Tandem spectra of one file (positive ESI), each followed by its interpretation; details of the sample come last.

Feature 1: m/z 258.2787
258.2788:641 = C16H36NO+ (precursor), 240.2687:999 = C16H34N+ loss of H2O, 147.1168:55, 140.0682:79, 111.1168:108 = C8H15+, 99.0441:46, 97.1012:391 = C7H13+, 85.1015:75 = C6H13+, 83.0855:349 = C6H11+, 71.0859:89 = C5H11+, 69.0702:311 = C5H9+, 68.8843:43, 67.9724:43, 57.0705:96 = C4H9+, 55.0548:86 = C4H7+, 53.9941:36.
What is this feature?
Ion C16H36NO+, likely [M+H]+ of C16H35NO; structure open. RT = 294 s.
Possible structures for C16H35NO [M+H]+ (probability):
- 1-aminohexadecan-2-ol, CCCCCCCCCCCCCCC(O)CN (22%)
- CCCCCCCCCCCCC(O)CCCN (in silico) (3%)
- not listed (75%)

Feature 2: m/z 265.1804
265.1799:999 = C16H25O3+ (precursor), 235.7824:49, 219.1732:47, 209.1176:72 = C12H17O3+ loss of C4H8, 135.1165:47 = C10H15+, 135.0438:47 = C8H7O2+, 133.1011:50 = C10H13+, 129.0701:52 = C10H9+, 125.0968:36 = C8H13O+, 121.1015:59 = C9H13+, 119.0856:66 = C9H11+, 109.1014:97 = C8H13+, 105.0699:67 = C8H9+, 93.0702:46 = C7H9+, 91.0541:83 = C7H7+, 87.0441:151 = C4H7O2+, 85.9016:43, 81.0699:46 = C6H9+, 57.0704:559 = C4H9+.
Best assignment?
Ion formula C16H25O3+; adduct and structure open. RT = 294 s

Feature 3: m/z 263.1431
263.1430:300 = C19H19O+ (precursor), 245.1326:229 = C19H17+ loss of H2O, 230.1094:113 = C18H14+•, 220.1209:35, 219.1175:267 = C17H15+ loss of C2H4O, 217.1016:273 = C17H13+ loss of C2H6O, 216.0931:124 = C17H12+•, 215.0861:109 = C17H11+ loss of C2H8O, 203.0854:35, 193.1016:169 = C15H13+ loss of C4H6O, 171.0813:37, 167.0854:262 = C13H11+ loss of C6H8O, 157.1012:96 = C12H13+, 155.0856:33, 147.0806:84 = C10H11O+, 145.0648:46 = C10H9O+, 143.0856:108 = C11H11+, 141.0697:154 = C11H9+, 133.0649:33, 131.0855:198 = C10H11+, 129.0699:969 = C10H9+, 117.0699:524 = C9H9+, 115.0544:113 = C9H7+, 107.0492:33, 105.0703:175 = C8H9+, 105.0335:45 = C7H5O+, 95.0856:34, 91.0543:999 = C7H7+.
Annotation?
Ion formula C19H19O+; adduct and structure open. RT = 299 s

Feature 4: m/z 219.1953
204.0940:122, 203.1446:49, 191.0856:208, 172.9521:117, 163.1324:73 = C8H19O3+ loss of C4H8, 145.1221:70 = C8H17O2+ loss of C4H10O, 145.1012:82, 141.0704:85, 139.0012:49, 133.1015:72, 131.0853:81, 107.0701:116 = C4H11O3+, 104.0142:51, 101.0962:426 = C6H13O+, 91.0542:644, 89.0598:999, 87.1192:46, 83.0857:67 = C6H11+, 81.0699:46 = C6H9+, 66.9904:38, 59.0217:40, 57.0704:545 = C4H9+, 55.0549:332 = C4H7+.
What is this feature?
Ion C12H27O3+, likely [M+H]+ of C12H26O3; structure open. RT = 299 s.
Possible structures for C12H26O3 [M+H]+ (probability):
- 1-[2-(2-butoxyethoxy)ethoxy]butane, CCCCOCCOCCOCCCC (38%)
- not listed (62%)

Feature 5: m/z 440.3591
423.3328:115 = C22H47O7+ loss of NH3, 283.1742:83 = C12H27O7+, 177.1122:31, 173.1537:214 = C10H21O2+, 133.0862:189 = C6H13O3+, 117.0911:122 = C6H13O2+, 115.1118:160 = C7H15O+, 89.0599:325 = C4H9O2+, 87.0442:760 = C4H7O2+, 85.1014:167 = C6H13+, 83.0856:33, 71.0860:132 = C5H11+, 59.0497:999 = C3H7O+, 57.0704:211 = C4H9+.
Annotation?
Ion C22H50NO7+, likely [M+NH4]+ of C22H46O7; structure open. RT = 303 s.
Possible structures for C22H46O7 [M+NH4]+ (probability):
- CCCCCCCCCCOCCOCCOCCOCCOCCOCCO (44%)
- CC(C)CCCCCCCOCCOCCOCCOCCOCCOCCO (7%)
- not listed (49%)

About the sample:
Mass spectrometer: Q Exactive
Method: C18 positive ESI, Q Exactive
Run type: blank
Study: Amerindians UrbanizationGradient
Repository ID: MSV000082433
